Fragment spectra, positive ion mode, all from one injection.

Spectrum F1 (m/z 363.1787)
345.1691 <100> "C20H25O5+ loss of H2O"
303.1586 <88> "C18H23O4+ loss of C2H4O2"
363.1793 <39> "C20H27O6+ precursor"
287.1272 <10> "C17H19O4+ loss of C3H8O2"
191.0700 <7> "C11H11O3+ loss of C9H16O3"
285.1477 <7> "C18H21O3+ loss of C2H6O3"
261.1481 <7> "C16H21O3+ loss of C4H6O3"
327.1588 <6> "C20H23O4+ loss of 2 H2O"
301.1789 <6> "C19H25O3+ loss of CH2O3"
317.1741 <6> "C19H25O4+ loss of CH2O2"
299.1637 <5> "C19H23O3+ loss of CH2O2 + H2O"
257.1535 <5> "C17H21O2+ loss of C3H6O4"
245.1160 <4> "C15H17O3+ loss of C5H10O3"
261.1116 <4> "C15H17O4+ loss of C5H10O2"
259.1320 <4> "C16H19O3+ loss of C4H8O3"
219.0651 <3>
345.1374 <3>
Annotation: Likely formula C20H26O6 ([M+H]+, ion C20H27O6+). RT 9.8 min.

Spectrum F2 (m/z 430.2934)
96.0805 <100> "C6H10N+"
430.2944 <99> "C26H40NO4+ precursor"
112.0755 <83> "C6H10NO+"
109.0646 <20> "C7H9O+"
126.0912 <16> "C7H12NO+"
235.1157 <15>
95.0490 <14> "C6H7O+"
234.1123 <14> "C13H16NO3+ loss of C13H24O"
135.0803 <12> "C9H11O+"
412.2848 <12> "C26H38NO3+ loss of H2O"
121.0646 <11> "C8H9O+"
109.1009 <11> "C8H13+"
93.0696 <10> "C7H9+"
336.2529 <10> "C20H34NO3+ loss of C6H6O"
121.1010 <10> "C9H13+"
394.2749 <10>
124.0754 <10> "C7H10NO+"
107.0853 <9> "C8H11+"
Annotation: Composition C26H40NO4+; not identified further. RT 11.1 min.

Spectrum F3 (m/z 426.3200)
426.3216 <100> "C24H44NO5+ precursor"
408.3101 <21> "C24H42NO4+ loss of H2O"
366.2999 <17> "C22H40NO3+ loss of C2H4O2"
348.2888 <11> "C22H38NO2+ loss of C2H6O3"
137.0959 <10> "C9H13O+"
390.2999 <7> "C24H40NO3+ loss of 2 H2O"
170.1172 <6> "C9H16NO2+"
254.2111 <5> "C15H28NO2+ loss of C9H16O3"
408.1988 <5>
372.2893 <5> "C24H38NO2+ loss of 3 H2O"
330.2786 <4> "C22H36NO+ loss of C2H8O4"
88.0389 <3> "C3H6NO2+"
345.1696 <3>
107.0853 <3> "C8H11+"
109.1007 <3> "C8H13+"
364.3213 <3> "C23H42NO2+ loss of CH2O3"
266.2096 <2>
363.1813 <2>
Annotation: Likely formula C24H43NO5 ([M+H]+, ion C24H44NO5+). RT 11.3 min.

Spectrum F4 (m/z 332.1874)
248.1312 <100> "C11H22NO3S+ loss of C5H8O"
202.1258 <69> "C10H20NOS+ loss of C6H10O3"
198.1486 <30> "C11H20NO2+ loss of C5H10O2S"
169.1044 <28> "C10H17S+ loss of C6H13NO4"
332.1884 <24> "C16H30NO4S+ precursor"
184.1151 <21> "C10H18NS+ loss of C6H12O4"
296.1675 <18> "C16H26NO2S+ loss of 2 H2O"
186.1309 <14> "C10H20NS+ loss of C6H10O4"
167.0888 <9> "C10H15S+ loss of C6H15NO4"
230.1208 <8> "C11H20NO2S+ loss of C5H10O2"
270.1873 <7> "C15H28NOS+ loss of CH2O3"
213.0937 <6> "C11H17O2S+ loss of C5H13NO2"
314.1776 <6> "C16H28NO3S+ loss of H2O"
114.0911 <5> "C6H12NO+"
314.1411 <4>
102.0908 <4>
286.1841 <3>
Annotation: Likely formula C16H29NO4S ([M+H]+, ion C16H30NO4S+). RT 10.5 min.

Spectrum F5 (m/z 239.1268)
163.0749 <100> "C10H11O2+ loss of C3H8O2"
105.0330 <57> "C7H5O+ loss of C6H14O3"
239.1268 <41> "C13H19O4+ precursor"
89.0593 <35> "C4H9O2+ loss of C9H10O2"
153.0905 <32> "C9H13O2+ loss of C4H6O2"
197.0807 <31> "C10H13O4+ loss of C3H6"
179.1064 <26> "C11H15O2+ loss of C2H4O2"
221.1530 <24>
133.0856 <23> "C6H13O3+ loss of C7H6O"
221.0802 <20>
211.1114 <18>
59.0488 <17> "C3H7O+ loss of C10H12O3"
221.1148 <17>
193.1220 <14> "C12H17O2+ loss of CH2O2"
197.1304 <12>
193.0859 <12> "C11H13O3+ loss of C2H6O"
207.1015 <11> "C12H15O3+ loss of CH4O"
197.1172 <10> "C11H17O3+ loss of C2H2O"
Annotation: Likely formula C13H18O4 ([M+H]+, ion C13H19O4+). RT 11.1 min.

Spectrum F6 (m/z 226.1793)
226.1798 <100> "C13H24NO2+ precursor"
180.1744 <37> "C12H22N+ loss of CH2O2"
163.1479 <22> "C12H19+ loss of CH5NO2"
198.1850 <13> "C12H24NO+ loss of CO"
181.1584 <11> "C12H21O+ loss of CH3NO"
208.1691 <8> "C13H22NO+ loss of H2O"
173.1323 <6> "C13H17+ loss of 2 H2O + NH3"
81.0696 <5> "C6H9+ loss of C7H15NO2"
95.0852 <5> "C7H11+ loss of C6H13NO2"
83.0852 <5> "C6H11+ loss of C7H13NO2"
121.1009 <4> "C9H13+ loss of C4H11NO2"
107.0852 <4> "C8H11+ loss of C5H13NO2"
97.1008 <3> "C7H13+ loss of C6H11NO2"
124.1118 <3> "C8H14N+ loss of C5H10O2"
190.1589 <2> "C13H20N+ loss of 2 H2O"
111.0801 <2> "C7H11O+ loss of C6H13NO"
114.0911 <2> "C6H12NO+ loss of C7H12O"
138.1275 <2> "C9H16N+ loss of C4H8O2"
Annotation: Composition C13H24NO2+; not identified further. RT 11.1 min.

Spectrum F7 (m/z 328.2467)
158.1173 <100> "C8H16NO2+ loss of C10H18O2"
328.2478 <96> "C18H34NO4+ precursor"
176.1279 <47> "C8H18NO3+ loss of C10H16O"
141.0908 <25>
140.1068 <25> "C8H14NO+ loss of C10H20O3"
311.2212 <15>
123.0801 <8> "C8H11O+"
310.2368 <6> "C18H32NO3+ loss of H2O"
95.0852 <5>
98.0961 <4>
Annotation: [M+H]+ of C18H33NO4; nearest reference CC(C)CC1NC(=O)CCCCCCCC(C)OC(=O)CC1O, or a close isomer. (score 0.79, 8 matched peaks). RT 10.4 min.

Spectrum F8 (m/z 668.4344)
668.4373 <100> "C36H62NO10+ precursor"
298.2014 <92> "C16H28NO4+"
88.0391 <40> "C3H6NO2+"
650.4271 <39>
155.1066 <27> "C9H15O2+"
280.1907 <26> "C16H26NO3+"
211.1329 <22> "C12H19O3+"
175.1481 <20> "C13H19+"
376.2849 <18> "C23H38NO3+"
121.1012 <17> "C9H13+"
632.4152 <16> "C36H58NO8+ loss of 2 H2O"
211.1692 <16> "C13H23O2+"
111.0803 <14> "C7H11O+"
257.1384 <11> "C13H21O5+"
137.0959 <11> "C9H13O+"
394.2938 <11> "C23H40NO4+"
135.1172 <10> "C10H15+"
107.0855 <10> "C8H11+"
Annotation: Composition C36H62NO10+; not identified further. RT 11.1 min.

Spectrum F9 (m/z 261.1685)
129.0544 <100> "C6H9O3+ loss of C7H16O2"
161.0807 <97> "C7H13O4+ loss of C6H12O"
143.0701 <55> "C7H11O3+ loss of C6H14O2"
147.0650 <44> "C6H11O4+ loss of C7H14O"
83.0852 <35> "C6H11+ loss of C7H14O5"
115.0751 <34> "C6H11O2+ loss of C7H14O3"
111.0438 <21> "C6H7O2+ loss of C7H18O3"
243.1371 <16>
211.1324 <12> "C12H19O3+ loss of CH6O2"
101.0595 <8> "C5H9O2+ loss of C8H16O3"
215.1428 <8>
243.0993 <7>
201.0909 <7>
201.1271 <7>
215.1057 <6>
229.1439 <6> "C12H21O4+ loss of CH4O"
219.1371 <6>
141.0909 <6> "C8H13O2+ loss of C5H12O3"
Annotation: Likely formula C13H24O5 ([M+H]+, ion C13H25O5+). RT 10.6 min.
Ranked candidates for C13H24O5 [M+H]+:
0.10 6-O-(6-hydroxyhexyl) 1-O-methyl hexanedioate, COC(=O)CCCCC(=O)OCCCCCCO
0.90 something else

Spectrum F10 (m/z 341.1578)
193.0492 <100> "C10H9O4+ loss of C7H16O3"
279.1222 <74> "C15H19O5+ loss of C2H6O2"
253.1062 <47> "C13H17O5+ loss of C4H8O2"
255.0858 <34> "C12H15O6+ loss of C5H10O"
149.0230 <14> "C8H5O3+ loss of C9H20O4"
323.2511 <10>
322.2473 <8>
295.1710 <6>
281.1534 <6>
323.1630 <5>
295.1324 <5>
323.1996 <4>
323.1267 <4>
167.0334 <4>
281.1197 <4>
313.1781 <4>
Annotation: Likely formula C17H24O7 ([M+H]+, ion C17H25O7+). RT 10.2 min.

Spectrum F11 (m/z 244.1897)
226.1797 <100> "C13H24NO2+ loss of H2O"
180.1744 <17> "C12H22N+ loss of CH2O2 + H2O"
163.1479 <11> "C12H19+ loss of CH7NO3"
198.1850 <9> "C12H24NO+ loss of CH2O2"
181.1584 <7> "C12H21O+ loss of CH5NO2"
227.1637 <4> "C13H23O3+ loss of NH3"
208.1689 <4>
173.1324 <4>
Annotation: Likely formula C13H25NO3 ([M+H]+, ion C13H26NO3+). Likely class: Fatty Acyls. RT 11.1 min.
Ranked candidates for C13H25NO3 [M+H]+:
0.21 13-amino-13-oxotridecanoic acid, NC(=O)CCCCCCCCCCCC(=O)O (in silico)
0.79 something else

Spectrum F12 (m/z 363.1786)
363.1794 <100> "C20H27O6+ precursor"
345.1694 <29> "C20H25O5+ loss of H2O"
299.1646 <16>
317.1741 <12> "C19H25O4+ loss of CH2O2"
303.1585 <11> "C18H23O4+ loss of C2H4O2"
327.1591 <10> "C20H23O4+ loss of 2 H2O"
285.1481 <9> "C18H21O3+ loss of C2H6O3"
271.1686 <8> "C18H23O2+ loss of C2H4O4"
257.1534 <8> "C17H21O2+ loss of C3H6O4"
345.2071 <7>
281.1539 <5> "C19H21O2+ loss of CH6O4"
345.1342 <5>
317.1386 <5> "C18H21O5+ loss of C2H6O"
243.1379 <5> "C16H19O2+ loss of C4H8O4"
301.1790 <5> "C19H25O3+ loss of CH2O3"
219.1010 <5> "C13H15O3+ loss of C7H12O3"
309.1485 <5> "C20H21O3+ loss of 3 H2O"
327.1955 <5>
Annotation: Likely formula C20H26O6 ([M+H]+, ion C20H27O6+). RT 10.1 min.

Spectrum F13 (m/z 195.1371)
195.1376 <100> "C12H19O2+ precursor"
137.0958 <83> "C9H13O+ loss of C3H6O"
121.1008 <42> "C9H13+ loss of C3H6O2"
177.1270 <41> "C12H17O+ loss of H2O"
135.1166 <17> "C10H15+ loss of C2H4O2"
149.1322 <12> "C11H17+ loss of CH2O2"
111.0800 <7> "C7H11O+ loss of C5H8O"
119.0851 <6> "C9H11+ loss of C3H8O2"
135.0803 <5> "C9H11O+ loss of C3H8O"
159.1164 <5> "C12H15+ loss of 2 H2O"
89.0594 <5>
107.0852 <5> "C8H11+ loss of C4H8O2"
149.0959 <4> "C10H13O+ loss of C2H6O"
85.0645 <4> "C5H9O+ loss of C7H10O"
153.0907 <4> "C9H13O2+ loss of C3H6"
163.0391 <4>
177.0905 <4>
153.1272 <4> "C10H17O+ loss of C2H2O"
Annotation: Composition C12H19O2+; not identified further. RT 9.3 min.

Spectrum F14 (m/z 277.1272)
157.0493 <100> "C7H9O4+ loss of C5H12O3"
133.0494 <8> "C5H9O4+ loss of C7H12O3"
259.1317 <5>
129.0180 <4> "C5H5O4+ loss of C7H16O3"
231.1373 <3>
217.1224 <3>
Annotation: C12H20O7, seen as [M+H]+. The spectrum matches Triethyl citrate, CCOC(=O)CC(O)(CC(=O)OCC)C(=O)OCC (MSI level 2). RT 10.0 min.

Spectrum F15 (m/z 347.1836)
347.1851 <100> "C20H27O5+ precursor"
329.1730 <44> "C20H25O4+ loss of H2O"
273.1842 <27> "C18H25O2+ loss of C2H2O3"
287.1647 <20>
109.0645 <19> "C7H9O+"
301.1804 <16>
311.1643 <15> "C20H23O3+ loss of 2 H2O"
269.1535 <14> "C18H21O2+ loss of C2H6O3"
285.1493 <14>
255.1736 <12> "C18H23O+ loss of C2H4O4"
283.1694 <11> "C19H23O2+ loss of CH2O2 + H2O"
219.1011 <10> "C13H15O3+ loss of C7H12O2"
273.1113 <10> "C16H17O4+ loss of C4H10O"
211.1480 <9> "C16H19+ loss of C4H8O5"
149.0594 <8> "C9H9O2+ loss of C11H18O3"
329.1392 <8>
177.0909 <8> "C11H13O2+ loss of C9H14O3"
119.0853 <7> "C9H11+"
Annotation: Composition C20H27O5+; not identified further. RT 10.8 min.

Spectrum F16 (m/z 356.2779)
356.2791 <100> "C20H38NO4+ precursor"
123.1165 <13> "C9H15+"
58.0648 <12> "C3H8N+"
140.1432 <10> "C9H18N+"
217.1429 <3> "C11H21O4+ loss of C9H17N"
84.0804 <2> "C5H10N+"
81.0696 <1> "C6H9+"
321.1669 <1>
Annotation: Composition C20H38NO4+; not identified further. RT 10.1 min.

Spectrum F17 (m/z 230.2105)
177.1634 <100> "C13H21+ loss of 2 H2O + NH3"
195.1740 <63> "C13H23O+ loss of H2O + NH3"
212.2004 <34> "C13H26NO+ loss of H2O"
97.1008 <25> "C7H13+ loss of C6H15NO2"
121.1009 <24> "C9H13+ loss of C4H15NO2"
95.0852 <20> "C7H11+ loss of C6H17NO2"
139.1115 <19>
135.1166 <18> "C10H15+ loss of C3H13NO2"
125.0958 <15> "C8H13O+ loss of C5H15NO"
111.1165 <14> "C8H15+ loss of C5H13NO2"
83.0851 <13> "C6H11+ loss of C7H17NO2"
111.0800 <12> "C7H11O+ loss of C6H17NO"
230.2108 <12> "C13H28NO2+ precursor"
69.0696 <11> "C5H9+ loss of C8H19NO2"
81.0696 <10> "C6H9+ loss of C7H19NO2"
107.0852 <9> "C8H11+ loss of C5H17NO2"
97.0644 <9> "C6H9O+ loss of C7H19NO"
109.1008 <8> "C8H13+ loss of C5H15NO2"
Annotation: Composition C13H28NO2+; not identified further. RT 11.4 min.

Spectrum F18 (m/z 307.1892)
151.0752 <100> "C9H11O2+ loss of C9H16O2"
307.1903 <76> "C18H27O4+ precursor"
207.1377 <56> "C13H19O2+ loss of C5H8O2"
189.1272 <33> "C13H17O+ loss of C5H10O3"
249.1483 <21> "C15H21O3+ loss of C3H6O"
289.1794 <19> "C18H25O3+ loss of H2O"
231.1376 <16> "C15H19O2+ loss of C3H8O2"
251.1274 <11> "C14H19O4+ loss of C4H8"
261.1475 <9> "C16H21O3+ loss of C2H6O"
233.1166 <8> "C14H17O3+ loss of C4H10O"
289.1440 <8>
247.1317 <7> "C15H19O3+ loss of C3H8O"
123.0803 <7> "C8H11O+ loss of C10H16O3"
271.1690 <6> "C18H23O2+ loss of 2 H2O"
127.0751 <6> "C7H11O2+ loss of C11H16O2"
229.1215 <6> "C15H17O2+ loss of C3H10O2"
213.1268 <5> "C15H17O+ loss of C3H10O3"
243.1382 <4> "C16H19O2+ loss of C2H8O2"
Annotation: Composition C18H27O4+; not identified further. RT 10.5 min.

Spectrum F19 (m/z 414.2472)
183.1012 <100> "C10H15O3+"
165.0908 <39> "C10H13O2+"
143.0701 <37> "C7H11O3+"
201.1120 <26> "C10H17O4+"
303.1952 <21> "C19H27O3+ loss of C2H9NO4"
207.1012 <19> "C12H15O3+"
139.1115 <16> "C9H15O+"
214.1432 <15> "C11H20NO3+"
125.0596 <13> "C7H9O2+"
285.1841 <13> "C19H25O2+ loss of C2H11NO5"
179.1430 <12> "C12H19O+"
83.0487 <12> "C5H7O+"
123.0799 <11> "C8H11O+"
137.0959 <11> "C9H13O+"
216.1224 <10> "C10H18NO4+ loss of C11H18O3"
254.1747 <10> "C14H24NO3+ loss of C7H12O4"
140.1068 <9> "C8H14NO+"
179.1061 <9> "C11H15O2+"
Annotation: Likely formula C21H35NO7 ([M+H]+, ion C21H36NO7+). RT 10.6 min.

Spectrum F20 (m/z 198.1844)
198.1849 <100> "C12H24NO+ precursor"
163.1479 <44> "C12H19+ loss of H2O + NH3"
181.1584 <31> "C12H21O+ loss of NH3"
83.0852 <12> "C6H11+ loss of C6H13NO"
97.1007 <10> "C7H13+ loss of C5H11NO"
114.0912 <9> "C6H12NO+ loss of C6H12"
100.0752 <7> "C5H10NO+ loss of C7H14"
128.1066 <6> "C7H14NO+ loss of C5H10"
121.1009 <6> "C9H13+ loss of C3H11NO"
142.1222 <5> "C8H16NO+ loss of C4H8"
125.0956 <5> "C8H13O+ loss of C4H11N"
107.0853 <5> "C8H11+ loss of C4H13NO"
111.0800 <5> "C7H11O+ loss of C5H13N"
81.0696 <5> "C6H9+ loss of C6H15NO"
95.0853 <4> "C7H11+ loss of C5H13NO"
123.1165 <4> "C9H15+ loss of C3H9NO"
97.0646 <4> "C6H9O+ loss of C6H15N"
139.1473 <3> "C10H19+ loss of C2H5NO"
Annotation: Level 3: related to the [M+H-H2O]+ ion of 3-hydroxylauric acid, CCCCCCCCCC(O)CC(=O)O, with +HN -O (-0.9840 Da). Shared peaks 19, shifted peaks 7. That gives C12H24NO+. Likely change: O replaced by NH (such as acid to amide). The formula is firmer than the structure. RT 11.1 min.

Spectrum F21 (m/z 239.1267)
163.0752 <100> "C10H11O2+ loss of C3H8O2"
105.0333 <65> "C7H5O+ loss of C6H14O3"
89.0595 <31> "C4H9O2+ loss of C9H10O2"
239.1266 <30> "C13H19O4+ precursor"
197.0813 <24> "C10H13O4+ loss of C3H6"
59.0489 <21> "C3H7O+ loss of C10H12O3"
221.0810 <19>
221.1153 <18>
179.1060 <17> "C11H15O2+ loss of C2H4O2"
133.0854 <15> "C6H13O3+ loss of C7H6O"
221.1523 <13>
193.1222 <13> "C12H17O2+ loss of CH2O2"
211.1116 <12>
197.1166 <12> "C11H17O3+ loss of C2H2O"
153.0905 <12> "C9H13O2+ loss of C4H6O2"
165.0909 <11> "C10H13O2+ loss of C3H6O2"
151.1124 <10> "C10H15O+ loss of C3H4O3"
207.1012 <8> "C12H15O3+ loss of CH4O"
Annotation: Likely formula C13H18O4 ([M+H]+, ion C13H19O4+). RT 11.0 min.

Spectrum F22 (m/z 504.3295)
504.3311 <100> "C29H46NO6+ precursor"
110.0960 <55> "C7H12N+"
486.3205 <38> "C29H44NO5+ loss of H2O"
430.3304 <10> "C27H44NO3+ loss of C2H2O3"
476.3361 <3> "C28H46NO5+ loss of CO"
468.3126 <2>
416.3147 <2>
Annotation: Composition C29H46NO6+; not identified further. RT 9.3 min.

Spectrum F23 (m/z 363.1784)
363.1794 <100> "C20H27O6+ precursor"
345.1698 <29> "C20H25O5+ loss of H2O"
299.1640 <16> "C19H23O3+ loss of CH2O2 + H2O"
317.1741 <16> "C19H25O4+ loss of CH2O2"
327.1592 <12> "C20H23O4+ loss of 2 H2O"
303.1591 <10> "C18H23O4+ loss of C2H4O2"
285.1487 <9> "C18H21O3+ loss of C2H6O3"
281.1534 <8> "C19H21O2+ loss of CH6O4"
345.1331 <7>
163.1111 <6> "C11H15O+"
257.1533 <6> "C17H21O2+ loss of C3H6O4"
301.1803 <6>
345.2065 <6>
271.1686 <6> "C18H23O2+ loss of C2H4O4"
331.1550 <6>
135.0803 <5> "C9H11O+"
243.1361 <5>
161.0956 <5> "C11H13O+"
Annotation: Likely formula C20H26O6 ([M+H]+, ion C20H27O6+). RT 10.4 min.

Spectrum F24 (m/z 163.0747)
163.0752 <100> "C10H11O2+ precursor"
105.0333 <88> "C7H5O+ loss of C3H6O"
Annotation: Likely formula C10H10O2 ([M+H]+, ion C10H11O2+). RT 11.0 min.
Ranked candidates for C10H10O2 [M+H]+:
0.18 Allyl benzoate, C=CCOC(=O)c1ccccc1
0.15 Benzoylacetone, CC(=O)CC(=O)c1ccccc1
0.15 1-hexa-1,3,5-triynoxybutan-2-ol, C#CC#CC#COCC(O)CC
0.52 something else

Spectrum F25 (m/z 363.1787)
363.1797 <100> "C20H27O6+ precursor"
345.1692 <43> "C20H25O5+ loss of H2O"
303.1585 <24> "C18H23O4+ loss of C2H4O2"
299.1649 <16>
317.1738 <16> "C19H25O4+ loss of CH2O2"
327.1595 <12>
285.1491 <10>
271.1687 <8> "C18H23O2+ loss of C2H4O4"
345.2066 <7>
331.1545 <6>
301.1789 <6> "C19H25O3+ loss of CH2O3"
243.1369 <6> "C16H19O2+ loss of C4H8O4"
277.1422 <5> "C16H21O4+ loss of C4H6O2"
257.1535 <5> "C17H21O2+ loss of C3H6O4"
345.1326 <5>
281.1536 <5> "C19H21O2+ loss of CH6O4"
327.1960 <5>
309.1494 <4>
Annotation: Likely formula C20H26O6 ([M+H]+, ion C20H27O6+). RT 10.6 min.
Ranked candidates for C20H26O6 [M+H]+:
0.04 COC1=C(C)C2CC(=O)OC3CC4CCC(O)C(=O)C4(C)C(C1=O)C32C
0.03 CC1=CC(=O)C(O)C2(C)C1CC1OC(=O)CC3C(C)C(O)C(=O)C2C13C
0.03 Nodosin, C=C1C(=O)C23CC1CC(O)C2C12COC(O)C1C(C)(C)CCC2OC3=O
0.90 something else

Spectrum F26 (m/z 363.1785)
345.1689 <100> "C20H25O5+ loss of H2O"
303.1585 <81> "C18H23O4+ loss of C2H4O2"
363.1811 <59> "C20H27O6+ precursor"
317.1765 <12>
285.1499 <10>
287.1269 <10> "C17H19O4+ loss of C3H8O2"
327.1605 <9>
299.1657 <8>
191.0697 <8> "C11H11O3+ loss of C9H16O3"
261.1473 <6> "C16H21O3+ loss of C4H6O3"
245.1167 <6> "C15H17O3+ loss of C5H10O3"
257.1537 <6> "C17H21O2+ loss of C3H6O4"
301.1811 <5>
345.1343 <5>
243.1375 <5> "C16H19O2+ loss of C4H8O4"
317.1396 <5>
261.1107 <4> "C15H17O4+ loss of C5H10O2"
161.0956 <4> "C11H13O+"
Annotation: Likely formula C20H26O6 ([M+H]+, ion C20H27O6+). RT 9.7 min.

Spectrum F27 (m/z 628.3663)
286.1645 <100> "C14H24NO5+"
165.0908 <34> "C10H13O2+"
316.1748 <33> "C15H26NO6+"
548.3567 <27> "C31H50NO7+ loss of CH4O4"
109.0645 <24> "C7H9O+"
96.0441 <24> "C5H6NO+"
610.3580 <23> "C32H52NO10+ loss of H2O"
123.0803 <22> "C8H11O+"
212.1277 <18> "C11H18NO3+"
592.3458 <17> "C32H50NO9+ loss of 2 H2O"
536.3584 <17> "C30H50NO7+ loss of C2H4O4"
268.1540 <17> "C14H22NO4+"
153.0546 <13> "C8H9O3+"
107.0849 <12> "C8H11+"
530.3437 <12> "C28H50O9+•"
184.0731 <12> "C9H12O4+•"
177.0909 <11> "C11H13O2+"
218.1017 <10> "C9H16NO5+"
Annotation: Best ion formula, uncertain: C32H54NO11+. RT 10.5 min.

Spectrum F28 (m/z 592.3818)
592.3829 <100> "C33H54NO8+ precursor"
140.1067 <48> "C8H14NO+"
574.3722 <13> "C33H52NO7+ loss of H2O"
532.3618 <11> "C31H50NO6+ loss of C2H4O2"
514.3529 <2> "C31H48NO5+ loss of C2H6O3"
222.1852 <2> "C14H24NO+"
448.3040 <2>
Annotation: Composition C33H54NO8+; not identified further. RT 9.4 min.

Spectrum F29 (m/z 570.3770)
570.3776 <100> "C34H52NO6+ precursor"
470.3255 <33> "C29H44NO4+ loss of C5H8O2"
552.3680 <14> "C34H50NO5+ loss of H2O"
452.3152 <6> "C29H42NO3+ loss of C5H10O3"
159.1166 <4> "C12H15+"
111.0800 <3> "C7H11O+"
128.1066 <3> "C7H14NO+"
534.3662 <2>
508.3773 <2> "C33H50NO3+ loss of CH2O3"
173.1320 <2> "C13H17+"
119.0854 <2> "C9H11+"
471.3285 <2>
110.0961 <2> "C7H12N+"
95.0851 <1> "C7H11+"
105.0693 <1> "C8H9+"
219.1365 <1> "C14H19O2+"
121.1006 <1> "C9H13+"
553.3700 <1>
Annotation: Composition C34H52NO6+; not identified further. RT 10.5 min.

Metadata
Source given for the study: environmental samples
Instrument: LTQ Orbitrap Elite
Material: bulk seawater dissolved organic matter
Extract: solid phase extraction, PPL 200 mg
Project: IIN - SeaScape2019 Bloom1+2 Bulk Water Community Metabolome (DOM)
